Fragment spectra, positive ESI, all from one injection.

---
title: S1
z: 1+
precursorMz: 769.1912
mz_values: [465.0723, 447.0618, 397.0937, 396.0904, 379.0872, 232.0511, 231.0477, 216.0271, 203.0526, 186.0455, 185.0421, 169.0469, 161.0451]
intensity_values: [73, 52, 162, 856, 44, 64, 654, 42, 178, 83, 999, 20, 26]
The ion is C30H38N2NaO20+. tR 2.0 min.
Assigned peaks: 447.0618 = C13H19O17+ | 396.0904 = C15H19NNaO10+ | 231.0477 = C7H12NaO7+ | 216.0271 = C9H7NNaO4+ | 203.0526 = C6H12NaO6+ | 185.0421 = C6H10NaO5+

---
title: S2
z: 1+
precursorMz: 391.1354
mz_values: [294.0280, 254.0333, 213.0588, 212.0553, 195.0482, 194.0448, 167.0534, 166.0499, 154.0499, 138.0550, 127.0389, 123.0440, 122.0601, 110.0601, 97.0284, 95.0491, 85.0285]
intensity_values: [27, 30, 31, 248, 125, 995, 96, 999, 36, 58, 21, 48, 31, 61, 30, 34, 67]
DIMBOA + O-Hex, COc1ccc2c(c1)OC(OC1OC(CO)C(O)C(O)C1O)C(=O)N2O or a close isomer (C15H19NO10, [M+NH4]+). Likely class: Organooxygen compounds. tR 2.0 min.
Chance of each structure for C15H19NO10 [M+NH4]+: DIMBOA + O-Hex, COc1ccc2c(c1)OC(OC1OC(CO)C(O)C(O)C1O)C(=O)N2O (0.90) | none of these (0.10)
Assigned peaks: 212.0553 = C9H10NO5+ | 194.0448 = C9H8NO4+ | 166.0499 = C8H8NO3+ | 138.0550 = C7H8NO2+ | 123.0440 = C7H7O2+ | 110.0601 = C6H8NO+ | 85.0285 = C4H5O2+

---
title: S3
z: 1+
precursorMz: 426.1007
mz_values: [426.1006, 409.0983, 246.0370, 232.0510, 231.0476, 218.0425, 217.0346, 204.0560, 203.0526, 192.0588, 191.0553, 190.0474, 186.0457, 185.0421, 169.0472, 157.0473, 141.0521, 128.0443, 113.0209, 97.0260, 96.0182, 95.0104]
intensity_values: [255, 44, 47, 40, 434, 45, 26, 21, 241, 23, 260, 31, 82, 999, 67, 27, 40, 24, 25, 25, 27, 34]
Likely formula C16H21NO11 ([M+Na]+, ion C16H21NNaO11+). Likely class: Organooxygen compounds. tR 2.0 min.
Chance of each structure for C16H21NO11 [M+Na]+: COc1ccc2c(c1OC)OC(OC1OC(CO)C(O)C(O)C1O)C(=O)N2O (0.46) | COc1ccc2c(c1)OC(O)(C1(O)C(O)OC(CO)C(O)C1O)C(=O)N2OC (0.05) | COc1cc2c(cc1OC)N(O)C(=O)C(OC1OC(CO)C(O)C(O)C1O)O2 (in silico) (0.04) | COc1c(CO)ccc2c1OC(OC1OC(CO)C(O)C(O)C1O)C(=O)N2O (0.04) | none of these (0.41)
Assigned peaks: 426.1006 = C16H21NNaO11+ precursor | 246.0370 = C10H9NNaO5+ | 231.0476 = C7H12NaO7+ | 218.0425 = C9H9NNaO4+ | 203.0526 = C6H12NaO6+ | 191.0553 = C7H11O6+ | 185.0421 = C6H10NaO5+ | 169.0472 = C6H10NaO4+

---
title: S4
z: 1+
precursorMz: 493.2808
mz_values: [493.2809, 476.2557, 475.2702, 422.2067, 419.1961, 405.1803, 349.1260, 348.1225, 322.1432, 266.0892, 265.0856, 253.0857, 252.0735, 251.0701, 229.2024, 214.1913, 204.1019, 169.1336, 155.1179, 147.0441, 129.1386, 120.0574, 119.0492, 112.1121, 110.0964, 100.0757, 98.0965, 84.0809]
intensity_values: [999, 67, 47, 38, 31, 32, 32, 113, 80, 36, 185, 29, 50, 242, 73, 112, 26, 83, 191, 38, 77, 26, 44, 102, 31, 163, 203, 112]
Likely formula C28H36N4O4 ([M+H]+, ion C28H37N4O4+). tR 2.0 min.
Chance of each structure for C28H36N4O4 [M+H]+: O=C1C2c3cc(ccc3OC2c2ccc(O)cc2)C2CC(O)=NCCCN1CCCCNCCCN2 (0.28) | O=C1CC2NCCCNCCCCN(CCCN1)C(=O)C=Cc1ccc(O)c(c1)Oc1ccc2cc1 (0.17) | O=C1CC2NCCCCNCCCN(CCCN1)C(=O)C1c3cc2ccc3OC1c1ccc(O)cc1 (0.05) | O=C1CC2NCCCNCCCCN(CCCN1)C(=O)C1c3c(cccc32)OC1c1ccc(O)cc1 (0.04) | none of these (0.46)
Assigned peaks: 493.2809 = C28H37N4O4+ precursor | 476.2557 = C28H34N3O4+ | 475.2702 = C28H35N4O3+ | 422.2067 = C24H28N3O4+ | 419.1961 = C25H27N2O4+ | 405.1803 = C24H25N2O4+ | 348.1225 = C21H18NO4+ | 322.1432 = C20H20NO3+ | 265.0856 = C17H13O3+ | 253.0857 = C16H13O3+ | 251.0701 = C16H11O3+ | 229.2024 = C11H25N4O+ | 214.1913 = C11H24N3O+ | 204.1019 = C12H14NO2+ | 169.1336 = C9H17N2O+ | 155.1179 = C8H15N2O+ | 147.0441 = C9H7O2+ | 129.1386 = C7H17N2+ | 120.0574 = C8H8O+• | 119.0492 = C8H7O+ | 112.1121 = C7H14N+ | 110.0964 = C7H12N+ | 100.0757 = C5H10NO+ | 98.0965 = C6H12N+ | 84.0809 = C5H10N+

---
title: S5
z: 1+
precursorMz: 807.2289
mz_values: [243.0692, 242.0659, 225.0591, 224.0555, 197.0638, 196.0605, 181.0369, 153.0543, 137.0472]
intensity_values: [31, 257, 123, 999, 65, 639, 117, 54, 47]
The ion is C32H43N2O22+. Likely class: Organooxygen compounds. tR 2.0 min.
Chance of each structure for C16H21NO11 [2M+H]+: COc1ccc2c(c1OC)OC(OC1OC(CO)C(O)C(O)C1O)C(=O)N2O (0.30) | none of these (0.70)
Assigned peaks: 242.0659 = C10H12NO6+ | 224.0555 = C10H10NO5+ | 196.0605 = C9H10NO4+ | 181.0369 = C8H7NO4+• | 153.0543 = C8H9O3+

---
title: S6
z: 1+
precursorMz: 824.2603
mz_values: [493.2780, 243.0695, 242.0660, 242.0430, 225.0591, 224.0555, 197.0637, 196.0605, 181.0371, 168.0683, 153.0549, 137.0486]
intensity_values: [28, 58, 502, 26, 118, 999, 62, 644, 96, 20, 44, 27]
Unassigned. tR 2.0 min.

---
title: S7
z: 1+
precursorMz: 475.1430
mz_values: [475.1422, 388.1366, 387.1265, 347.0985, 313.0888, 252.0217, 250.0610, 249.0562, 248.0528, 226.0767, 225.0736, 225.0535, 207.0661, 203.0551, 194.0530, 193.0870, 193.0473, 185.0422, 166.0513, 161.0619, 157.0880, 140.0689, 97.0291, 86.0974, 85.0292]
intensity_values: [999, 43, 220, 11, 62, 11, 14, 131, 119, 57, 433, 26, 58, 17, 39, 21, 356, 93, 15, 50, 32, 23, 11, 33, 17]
Likely formula C18H28O13 ([M+Na]+, ion C18H28NaO13+). tR 2.1 min.
Assigned peaks: 475.1422 = C18H28NaO13+ precursor | 387.1265 = C15H24NaO10+ | 313.0888 = C12H18NaO8+ | 248.0528 = C9H12O8+• | 225.0736 = C9H14NaO5+ | 207.0661 = C11H11O4+ | 193.0870 = C11H13O3+ | 193.0473 = C8H10NaO4+ | 185.0422 = C6H10NaO5+

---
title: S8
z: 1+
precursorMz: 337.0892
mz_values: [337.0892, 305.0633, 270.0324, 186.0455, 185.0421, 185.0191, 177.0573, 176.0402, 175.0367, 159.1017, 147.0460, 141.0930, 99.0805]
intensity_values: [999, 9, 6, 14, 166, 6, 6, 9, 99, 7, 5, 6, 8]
Likely formula C14H18O8 ([M+Na]+, ion C14H18NaO8+). tR 2.1 min.
Chance of each structure for C14H18O8 [M+Na]+: COC(=O)c1ccccc1OC1OC(CO)C(O)C(O)C1O (0.48) | none of these (0.52)
Assigned peaks: 337.0892 = C14H18NaO8+ precursor | 305.0633 = C13H14NaO7+ | 185.0421 = C6H10NaO5+ | 175.0367 = C8H8NaO3+ | 159.1017 = C8H15O3+ | 99.0805 = C6H11O+

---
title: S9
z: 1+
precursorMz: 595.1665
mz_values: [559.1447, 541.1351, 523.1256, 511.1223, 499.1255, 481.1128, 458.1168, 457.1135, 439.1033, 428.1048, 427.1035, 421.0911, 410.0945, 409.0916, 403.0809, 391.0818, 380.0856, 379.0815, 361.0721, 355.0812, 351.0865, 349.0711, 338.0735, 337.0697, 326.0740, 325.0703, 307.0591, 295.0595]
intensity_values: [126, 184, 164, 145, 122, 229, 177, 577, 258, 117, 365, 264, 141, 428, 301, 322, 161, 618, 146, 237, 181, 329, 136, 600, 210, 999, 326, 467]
Neutral formula C27H30O15 ([M+H]+); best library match Vicenin 2, SMILES O=c1cc(-c2ccc(O)cc2)oc2c(C3OC(CO)C(O)C(O)C3O)c(O)c(C3OC(CO)C(O)C(O)C3O)c(O)c12. The spectrum does not separate it from 5,7-dihydroxy-3-(4-hydroxyphenyl)-6,8-bis[3,4,5-trihydroxy-6-(hydroxymethyl)oxan-2-yl]chromen-4-one (O=c1c(-c2ccc(O)cc2)coc2c(C3OC(CO)C(O)C(O)C3O)c(O)c(C3OC(CO)C(O)C(O)C3O)c(O)c12). Belongs to Phenylpropanoids and polyketides / Flavonoids. tR 2.1 min.
Assigned peaks: 559.1447 = C27H27O13+ | 541.1351 = C27H25O12+ | 523.1256 = C27H23O11+ | 511.1223 = C26H23O11+ | 499.1255 = C25H23O11+ | 481.1128 = C25H21O10+ | 457.1135 = C23H21O10+ | 427.1035 = C22H19O9+ | 355.0812 = C19H15O7+ | 351.0865 = C20H15O6+ | 337.0697 = C19H13O6+ | 325.0703 = C18H13O6+ | 307.0591 = C18H11O5+ | 295.0595 = C17H11O5+

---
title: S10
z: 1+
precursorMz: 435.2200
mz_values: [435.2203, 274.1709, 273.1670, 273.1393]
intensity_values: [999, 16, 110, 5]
Likely formula C18H36O10 ([M+Na]+, ion C18H36NaO10+). tR 2.1 min.
Assigned peaks: 435.2203 = C18H36NaO10+ precursor | 273.1670 = C12H26NaO5+

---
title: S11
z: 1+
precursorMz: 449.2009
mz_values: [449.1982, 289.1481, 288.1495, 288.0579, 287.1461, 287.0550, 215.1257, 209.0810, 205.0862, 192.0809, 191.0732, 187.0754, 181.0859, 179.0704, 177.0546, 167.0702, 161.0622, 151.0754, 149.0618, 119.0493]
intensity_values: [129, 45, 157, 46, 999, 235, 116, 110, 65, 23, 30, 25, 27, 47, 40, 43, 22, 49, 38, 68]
Unknown. tR 2.2 min.

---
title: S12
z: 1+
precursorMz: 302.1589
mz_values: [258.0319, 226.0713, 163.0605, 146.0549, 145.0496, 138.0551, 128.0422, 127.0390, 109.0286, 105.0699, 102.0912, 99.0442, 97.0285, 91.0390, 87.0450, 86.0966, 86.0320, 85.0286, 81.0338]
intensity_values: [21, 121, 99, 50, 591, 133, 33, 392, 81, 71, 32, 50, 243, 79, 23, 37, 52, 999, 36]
Phenylethyl 2-Glucoside, OCC1OC(OCCc2ccccc2)C(O)C(O)C1O or a close isomer (C14H20O6, [M+NH4]+). Likely class: Organooxygen compounds. tR 2.2 min.
Chance of each structure for C14H20O6 [M+NH4]+: Phenylethyl 2-Glucoside, OCC1OC(OCCc2ccccc2)C(O)C(O)C1O (0.90) | none of these (0.10)
Assigned peaks: 163.0605 = C6H11O5+ | 145.0496 = C6H9O4+ | 127.0390 = C6H7O3+ | 109.0286 = C6H5O2+ | 105.0699 = C8H9+ | 99.0442 = C5H7O2+ | 97.0285 = C5H5O2+ | 91.0390 = C3H7O3+ | 85.0286 = C4H5O2+

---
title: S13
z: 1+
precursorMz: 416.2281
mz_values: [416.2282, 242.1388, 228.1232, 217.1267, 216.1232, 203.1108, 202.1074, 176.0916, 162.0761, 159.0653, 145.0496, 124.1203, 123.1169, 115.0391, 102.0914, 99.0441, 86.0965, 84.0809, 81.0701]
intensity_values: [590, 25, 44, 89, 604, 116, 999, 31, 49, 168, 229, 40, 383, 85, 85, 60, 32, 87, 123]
Likely formula C20H33NO8 ([M+H]+, ion C20H34NO8+). tR 2.2 min.
Assigned peaks: 416.2282 = C20H34NO8+ precursor | 228.1232 = C11H18NO4+ | 216.1232 = C10H18NO4+ | 202.1074 = C9H16NO4+ | 162.0761 = C6H12NO4+ | 159.0653 = C7H11O4+ | 145.0496 = C6H9O4+ | 123.1169 = C9H15+ | 115.0391 = C5H7O3+ | 102.0914 = C5H12NO+ | 99.0441 = C5H7O2+ | 84.0809 = C5H10N+ | 81.0701 = C6H9+

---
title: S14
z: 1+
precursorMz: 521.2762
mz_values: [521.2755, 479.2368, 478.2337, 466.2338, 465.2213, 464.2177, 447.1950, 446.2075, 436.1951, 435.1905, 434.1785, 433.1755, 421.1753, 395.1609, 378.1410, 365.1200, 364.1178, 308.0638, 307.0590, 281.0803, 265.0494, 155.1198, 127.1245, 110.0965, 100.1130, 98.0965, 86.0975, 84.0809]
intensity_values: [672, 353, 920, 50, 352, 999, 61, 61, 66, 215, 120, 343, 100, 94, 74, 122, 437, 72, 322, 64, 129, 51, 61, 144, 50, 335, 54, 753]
Likely formula C29H36N4O5 ([M+H]+, ion C29H37N4O5+). tR 2.2 min.
Assigned peaks: 521.2755 = C29H37N4O5+ precursor | 478.2337 = C27H32N3O5+ | 466.2338 = C26H32N3O5+ | 464.2177 = C26H30N3O5+ | 446.2075 = C26H28N3O4+ | 435.1905 = C25H27N2O5+ | 433.1755 = C25H25N2O5+ | 421.1753 = C24H25N2O5+ | 395.1609 = C22H23N2O5+ | 364.1178 = C21H18NO5+ | 281.0803 = C17H13O4+ | 265.0494 = C16H9O4+ | 110.0965 = C7H12N+ | 100.1130 = C6H14N+ | 98.0965 = C6H12N+ | 86.0975 = C5H12N+ | 84.0809 = C5H10N+

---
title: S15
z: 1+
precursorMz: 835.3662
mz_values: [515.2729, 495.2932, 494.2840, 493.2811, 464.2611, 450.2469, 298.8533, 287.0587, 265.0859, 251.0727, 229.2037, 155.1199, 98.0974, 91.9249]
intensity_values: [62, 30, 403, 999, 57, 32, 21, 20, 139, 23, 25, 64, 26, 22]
Not annotated. tR 2.2 min.

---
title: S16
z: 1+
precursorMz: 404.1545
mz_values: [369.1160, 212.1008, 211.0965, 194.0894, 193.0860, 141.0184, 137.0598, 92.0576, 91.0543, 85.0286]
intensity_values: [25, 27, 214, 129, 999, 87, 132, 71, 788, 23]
Likely formula C17H22O10 ([M+NH4]+, ion C17H26NO10+). Likely class: Organooxygen compounds. tR 2.2 min.
Chance of each structure for C17H22O10 [M+NH4]+: O=C(Cc1ccccc1)OCC(CO)OC1OC(C(=O)O)C(O)C(O)C1O (in silico) (0.07) | O=C(Cc1ccccc1)OCC(O)COC1OC(C(=O)O)C(O)C(O)C1O (in silico) (0.04) | none of these (0.89)
Assigned peaks: 211.0965 = C11H15O4+ | 193.0860 = C11H13O3+ | 141.0184 = C6H5O4+ | 137.0598 = C8H9O2+ | 91.0543 = C7H7+

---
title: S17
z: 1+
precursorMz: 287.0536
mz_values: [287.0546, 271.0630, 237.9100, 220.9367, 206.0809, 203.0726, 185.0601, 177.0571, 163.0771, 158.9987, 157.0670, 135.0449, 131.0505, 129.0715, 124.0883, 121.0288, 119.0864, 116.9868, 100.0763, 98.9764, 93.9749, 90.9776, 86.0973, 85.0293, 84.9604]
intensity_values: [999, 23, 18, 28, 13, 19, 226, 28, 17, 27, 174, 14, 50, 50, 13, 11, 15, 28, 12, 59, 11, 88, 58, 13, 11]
Unknown. tR 2.2 min.

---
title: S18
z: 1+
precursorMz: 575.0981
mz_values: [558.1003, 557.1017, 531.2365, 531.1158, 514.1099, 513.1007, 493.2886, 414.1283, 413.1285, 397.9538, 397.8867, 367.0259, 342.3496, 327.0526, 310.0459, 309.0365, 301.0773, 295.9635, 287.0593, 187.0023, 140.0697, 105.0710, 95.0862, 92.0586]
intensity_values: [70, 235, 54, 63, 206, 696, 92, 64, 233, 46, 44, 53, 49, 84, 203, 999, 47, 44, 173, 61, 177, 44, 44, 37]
No annotation. tR 2.3 min.

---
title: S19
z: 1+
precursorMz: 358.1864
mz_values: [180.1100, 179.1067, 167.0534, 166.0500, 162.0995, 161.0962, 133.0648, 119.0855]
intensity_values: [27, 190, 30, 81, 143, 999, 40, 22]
Likely formula C17H24O7 ([M+NH4]+, ion C17H28NO7+). tR 2.3 min.
Assigned peaks: 179.1067 = C11H15O2+ | 166.0500 = C8H8NO3+ | 161.0962 = C11H13O+

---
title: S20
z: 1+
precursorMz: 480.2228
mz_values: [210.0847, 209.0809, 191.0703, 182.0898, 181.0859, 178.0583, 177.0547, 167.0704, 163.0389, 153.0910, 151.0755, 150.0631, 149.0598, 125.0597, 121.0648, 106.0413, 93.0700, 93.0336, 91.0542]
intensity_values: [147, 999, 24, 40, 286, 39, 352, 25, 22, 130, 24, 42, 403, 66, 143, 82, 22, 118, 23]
Likely formula C24H30O9 ([M+NH4]+, ion C24H34NO9+). tR 2.4 min.
Assigned peaks: 209.0809 = C11H13O4+ | 181.0859 = C10H13O3+ | 177.0547 = C10H9O3+ | 153.0910 = C9H13O2+ | 149.0598 = C9H9O2+ | 125.0597 = C7H9O2+ | 121.0648 = C8H9O+ | 93.0336 = C6H5O+

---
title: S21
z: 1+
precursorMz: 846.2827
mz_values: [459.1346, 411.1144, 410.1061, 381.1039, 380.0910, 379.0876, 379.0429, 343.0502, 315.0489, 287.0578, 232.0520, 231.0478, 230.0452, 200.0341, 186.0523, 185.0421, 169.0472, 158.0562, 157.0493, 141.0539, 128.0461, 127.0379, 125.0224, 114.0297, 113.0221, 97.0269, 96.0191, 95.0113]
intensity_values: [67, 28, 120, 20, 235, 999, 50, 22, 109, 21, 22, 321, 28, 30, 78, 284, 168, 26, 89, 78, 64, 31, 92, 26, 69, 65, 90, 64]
Unknown. tR 2.4 min.

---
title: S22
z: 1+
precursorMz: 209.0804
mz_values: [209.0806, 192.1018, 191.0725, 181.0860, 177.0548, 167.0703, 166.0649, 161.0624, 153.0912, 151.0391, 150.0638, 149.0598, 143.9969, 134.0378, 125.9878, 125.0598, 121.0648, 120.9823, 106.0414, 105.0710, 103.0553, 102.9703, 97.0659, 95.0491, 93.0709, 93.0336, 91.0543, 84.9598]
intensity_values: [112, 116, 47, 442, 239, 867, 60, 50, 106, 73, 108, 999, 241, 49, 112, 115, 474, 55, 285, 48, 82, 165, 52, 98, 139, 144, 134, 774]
The ion is C11H13O4+. tR 2.4 min.
Assigned peaks: 209.0806 = C11H13O4+ precursor | 181.0860 = C10H13O3+ | 177.0548 = C10H9O3+ | 167.0703 = C9H11O3+ | 153.0912 = C9H13O2+ | 151.0391 = C8H7O3+ | 149.0598 = C9H9O2+ | 125.0598 = C7H9O2+ | 121.0648 = C8H9O+ | 106.0414 = C7H6O+• | 95.0491 = C6H7O+ | 93.0709 = C7H9+ | 93.0336 = C6H5O+ | 91.0543 = C7H7+

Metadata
Sample origin: Zea mays with Bacillus subtilis
Instrument: Q-Exactive
Preparation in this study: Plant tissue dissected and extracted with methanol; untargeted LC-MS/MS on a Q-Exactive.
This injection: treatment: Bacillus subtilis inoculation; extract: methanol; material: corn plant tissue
Study: Corn-Bacillus Interaction V
MassIVE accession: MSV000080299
